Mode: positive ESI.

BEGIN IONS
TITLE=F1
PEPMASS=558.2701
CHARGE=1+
79.055 67 C6H7+
81.071 85 C6H9+
83.050 201 C5H7O+
91.055 86 C7H7+
95.086 70 C7H11+
96.045 59 C5H6NO+
97.065 52 C6H9O+
105.070 123 C8H9+
107.086 59 C8H11+
117.070 56 C9H9+
124.039 999 C6H6NO2+
138.055 116 C7H8NO2+
143.086 70 C11H11+
145.101 53 C11H13+
157.101 71 C12H13+
169.102 56 C13H13+
410.232 58 C25H32NO4+
438.227 586 C26H32NO5+
END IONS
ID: C30H40NO9+; most likely C30H39NO9 as [M+H]+. No structure assigned. (p = 0.94). Energy setting: 27.5.

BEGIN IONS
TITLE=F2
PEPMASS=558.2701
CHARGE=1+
79.055 67 C6H7+
81.071 85 C6H9+
83.050 201 C5H7O+
91.055 86 C7H7+
95.086 70 C7H11+
96.045 59 C5H6NO+
97.065 52 C6H9O+
105.070 123 C8H9+
107.086 59 C8H11+
117.070 56 C9H9+
124.039 999 C6H6NO2+
138.055 116 C7H8NO2+
143.086 70 C11H11+
145.101 53 C11H13+
157.101 71 C12H13+
169.102 56 C13H13+
410.232 58 C25H32NO4+
438.227 586 C26H32NO5+
END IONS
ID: C30H40NO9+; most likely C30H39NO9 as [M+H]+. No structure assigned. (p = 0.94). Energy setting: 27.5.

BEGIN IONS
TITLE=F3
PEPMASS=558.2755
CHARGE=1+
57.034 58 C3H5O+
61.029 62 C2H5O2+
69.034 366 C4H5O+
69.071 61 C5H9+
81.034 194 C5H5O+
85.029 999 C4H5O2+
87.008 480 C3H3O3+
97.029 417 C5H5O2+
99.045 106 C5H7O2+
105.019 934 C3H5O4+
109.029 332 C6H5O2+
127.039 798 C6H7O3+
140.071 157
145.049 314 C6H9O4+
159.029 96 C6H7O5+
231.050 310 C9H11O7+
249.061 127 C9H13O8+
526.217 109
END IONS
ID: C23H44NO14+; most likely C23H40O14 as [M+NH4]+. No structure assigned. (p = 0.95). Energy setting: 27.5.

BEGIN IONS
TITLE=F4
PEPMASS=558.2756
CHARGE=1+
55.019 55 C3H3O+
61.029 55 C2H5O2+
69.034 366 C4H5O+
69.071 55 C5H9+
81.034 182 C5H5O+
85.029 999 C4H5O2+
87.008 460 C3H3O3+
97.029 353 C5H5O2+
99.045 111 C5H7O2+
105.019 826 C3H5O4+
109.029 317 C6H5O2+
127.039 745 C6H7O3+
140.071 95
145.050 294 C6H9O4+
159.029 75 C6H7O5+
231.050 275 C9H11O7+
249.060 133 C9H13O8+
526.219 67
END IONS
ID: C23H44NO14+; most likely C23H40O14 as [M+NH4]+. No structure assigned. (p = 0.96). Energy setting: 27.5.

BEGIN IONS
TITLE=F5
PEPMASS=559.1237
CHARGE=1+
68.998 317 C3HO2+
103.055 358 C8H7+
105.070 137 C8H9+
131.049 999 C9H7O+
139.003 66
166.997 89
182.992 51
185.008 395 C7H5O6+
213.003 62 C8H5O7+
237.003 58
243.066 51 C14H11O4+
246.987 96
264.998 57
271.060 347 C15H11O5+
289.071 113 C15H13O6+
297.040 52 C16H9O6+
419.039 58
437.050 61 C22H13O10+
END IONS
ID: C30H23O11+; most likely C30H22O11 as [M+H]+. No structure assigned. (p = 0.90). Energy setting: 27.5.

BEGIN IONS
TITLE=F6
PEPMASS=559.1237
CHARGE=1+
68.998 751 C3HO2+
103.055 80 C8H7+
105.070 199 C8H9+
121.065 99 C8H9O+
131.049 150 C9H7O+
139.003 105
147.044 62 C9H7O2+
165.019 35
166.998 145
169.013 163 C7H5O5+
185.008 999 C7H5O6+
213.003 71 C8H5O7+
271.060 666 C15H11O5+
287.055 130 C15H11O6+
288.998 73
289.070 81 C15H13O6+
316.993 61
421.055 95 C22H13O9+
END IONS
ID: C30H23O11+; most likely C30H22O11 as [M+H]+. No structure assigned. (p = 0.94). Energy setting: 27.5.

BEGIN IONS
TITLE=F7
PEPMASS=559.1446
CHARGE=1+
117.055 33
119.049 32
121.029 154 C7H5O2+
149.023 34
181.013 52 C8H5O5+
199.024 46 C8H7O6+
286.047 190 C15H10O6+•
287.055 99 C15H11O6+
299.055 293 C16H11O6+
313.034 65 C16H9O7+
365.102 92 C21H17O6+
383.112 999 C21H19O7+
384.116 40
END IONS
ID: Formula only (level 4): C27H26O13, [M+H]+. Energy setting: 27.5.

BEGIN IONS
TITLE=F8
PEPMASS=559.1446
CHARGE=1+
119.049 50 C8H7O+
121.028 38
139.003 62
257.044 391 C14H9O5+
285.039 288 C15H9O6+
286.047 84
287.055 239 C15H11O6+
383.112 999 C21H19O7+
384.116 39
END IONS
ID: The ion is C27H27O13+. (p = 0.96). Energy setting: 27.5.

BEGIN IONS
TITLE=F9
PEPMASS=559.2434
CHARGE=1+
78.034 35
80.050 47 C5H6N+
96.045 41 C5H6NO+
106.029 72 C6H4NO+
124.039 999 C6H6NO2+
559.243 456 C32H35N2O7+ (precursor)
END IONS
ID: The ion is C32H35N2O7+. Likely class: Prenol lipids. (p = 0.99). Energy setting: 27.5.

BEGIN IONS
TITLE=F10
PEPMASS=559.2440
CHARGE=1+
80.050 52 C5H6N+
96.045 40 C5H6NO+
124.039 999 C6H6NO2+
436.212 37
559.243 110 C32H35N2O7+ (precursor)
END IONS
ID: C32H35N2O7+; most likely C32H34N2O7 as [M+H]+. No structure assigned. Likely class: Prenol lipids. (p = 0.97). Energy setting: 27.5.
Structure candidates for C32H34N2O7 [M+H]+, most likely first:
  Scutebarbatine A, CC1=CCCC2C1(C)C(OC(=O)c1cccnc1)C(OC(=O)c1cccnc1)C(C)(O)C2(C)C=CC1=CC(=O)OC1, p=0.49
  none of these, p=0.51

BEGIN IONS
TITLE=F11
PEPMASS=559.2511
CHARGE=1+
379.151 404 C21H24NaO5+
438.164 26
453.188 182 C24H30NaO7+
471.198 839 C24H32NaO8+
472.202 37
559.251 999 C28H40NaO10+ (precursor)
END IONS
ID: C28H40NaO10+; most likely C28H40O10 as [M+Na]+. No structure assigned. (p = 0.97). Energy setting: 27.5.

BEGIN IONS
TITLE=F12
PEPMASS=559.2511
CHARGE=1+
379.151 404 C21H24NaO5+
438.164 26
453.188 182 C24H30NaO7+
471.198 839 C24H32NaO8+
472.202 37
559.251 999 C28H40NaO10+ (precursor)
END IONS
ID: C28H40NaO10+; most likely C28H40O10 as [M+Na]+. No structure assigned. (p = 0.97). Energy setting: 27.5.

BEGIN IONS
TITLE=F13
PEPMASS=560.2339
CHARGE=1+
149.023 999 C8H5O3+
205.086 205 C12H13O3+
277.143 96 C16H21O4+
END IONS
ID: C25H38NO13+; most likely C25H34O13 as [M+NH4]+. No structure assigned. (p = 0.97). Energy setting: 27.5.

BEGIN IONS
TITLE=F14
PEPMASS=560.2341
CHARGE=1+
73.066 49 C4H9O+
85.029 33
124.040 191
149.023 999 C8H5O3+
205.086 120 C12H13O3+
277.143 214 C16H21O4+
440.243 56
END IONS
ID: C25H38NO13+; most likely C25H34O13 as [M+NH4]+. No structure assigned. (p = 0.95). Energy setting: 27.5.

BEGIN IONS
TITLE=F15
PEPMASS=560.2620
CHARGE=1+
80.050 51 C5H6N+
96.045 41 C5H6NO+
105.070 128 C8H9+
121.065 57 C8H9O+
124.039 999 C6H6NO2+
147.080 47 C10H11O+
297.185 33
315.195 81 C20H27O3+
END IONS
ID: C33H38NO7+; most likely C33H37NO7 as [M+H]+. No structure assigned. Likely class: Prenol lipids. (p = 0.97). Energy setting: 27.5.

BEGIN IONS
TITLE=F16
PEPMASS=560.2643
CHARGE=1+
78.035 99 C5H4N+
80.050 52 C5H6N+
105.034 117 C7H5O+
105.070 190 C8H9+
106.029 183 C6H4NO+
119.086 143 C9H11+
124.039 999 C6H6NO2+
133.101 54 C10H13+
147.117 93 C11H15+
157.101 61 C12H13+
159.117 65 C12H15+
171.117 66 C13H15+
185.133 53 C14H17+
195.117 52 C15H15+
199.148 50 C15H19+
237.163 55 C18H21+
315.195 294 C20H27O3+
560.263 672 C33H38NO7+ (precursor)
END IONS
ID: C33H38NO7+; most likely C33H37NO7 as [M+H]+. No structure assigned. Likely class: Prenol lipids. (p = 0.95). Energy setting: 27.5.

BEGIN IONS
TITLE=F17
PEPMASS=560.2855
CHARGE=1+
55.055 42 C4H7+
73.066 38
85.029 38
87.045 38
91.055 36
93.070 40 C7H9+
96.045 35
105.070 55 C8H9+
106.029 57 C6H4NO+
121.029 35
124.040 923 C6H6NO2+
145.101 50 C11H13+
149.023 999 C8H5O3+
205.086 133 C12H13O3+
277.144 230 C16H21O4+
412.248 37
440.244 199 C26H34NO5+
500.266 68 C28H38NO7+
END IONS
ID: C30H42NO9+; most likely C30H41NO9 as [M+H]+. No structure assigned. (p = 0.90). Energy setting: 27.5.

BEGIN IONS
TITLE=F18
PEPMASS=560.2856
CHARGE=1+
57.071 60 C4H9+
67.055 35
81.071 41 C6H9+
91.055 36
97.065 37
105.070 42 C8H9+
106.029 80 C6H4NO+
124.039 999 C6H6NO2+
131.086 36
145.101 59 C11H13+
149.023 318 C8H5O3+
157.101 35
187.148 33
205.086 33
236.092 52 C12H14NO4+
422.232 45 C26H32NO4+
440.243 166 C26H34NO5+
500.266 58 C28H38NO7+
END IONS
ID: C30H42NO9+; most likely C30H41NO9 as [M+H]+. No structure assigned. (p = 0.90). Energy setting: 27.5.

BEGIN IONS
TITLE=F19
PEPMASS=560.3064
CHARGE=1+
67.055 566 C5H7+
69.034 481 C4H5O+
79.055 761 C6H7+
81.034 710 C5H5O+
81.071 666 C6H9+
85.029 957 C4H5O2+
93.070 924 C7H9+
95.086 557 C7H11+
97.029 462 C5H5O2+
107.086 516 C8H11+
121.101 909 C9H13+
124.039 570
127.039 685 C6H7O3+
135.117 752 C10H15+
267.159 524 C15H23O4+
277.216 999 C18H29O2+
297.076 487 C17H13O5+
475.270 498
END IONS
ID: The ion is C27H46NO11+. (p = 0.98). Energy setting: 27.5.

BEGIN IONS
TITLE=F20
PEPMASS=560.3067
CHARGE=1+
55.055 171 C4H7+
67.055 301 C5H7+
69.071 166 C5H9+
79.055 768 C6H7+
81.071 357 C6H9+
87.045 218 C4H7O2+
91.055 284 C7H7+
93.070 837 C7H9+
95.050 112 C6H7O+
95.086 251 C7H11+
105.070 333 C8H9+
107.086 480 C8H11+
109.101 151 C8H13+
121.101 466 C9H13+
133.101 133 C10H13+
135.117 504 C10H15+
149.132 227 C11H17+
277.216 999 C18H29O2+
END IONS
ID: C27H46NO11+; most likely C27H42O11 as [M+NH4]+. No structure assigned. Likely class: Fatty Acyls. (p = 0.98). Energy setting: 27.5.

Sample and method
Source given for the study: Scutellaria barbata
MS platform: Q Exactive
Data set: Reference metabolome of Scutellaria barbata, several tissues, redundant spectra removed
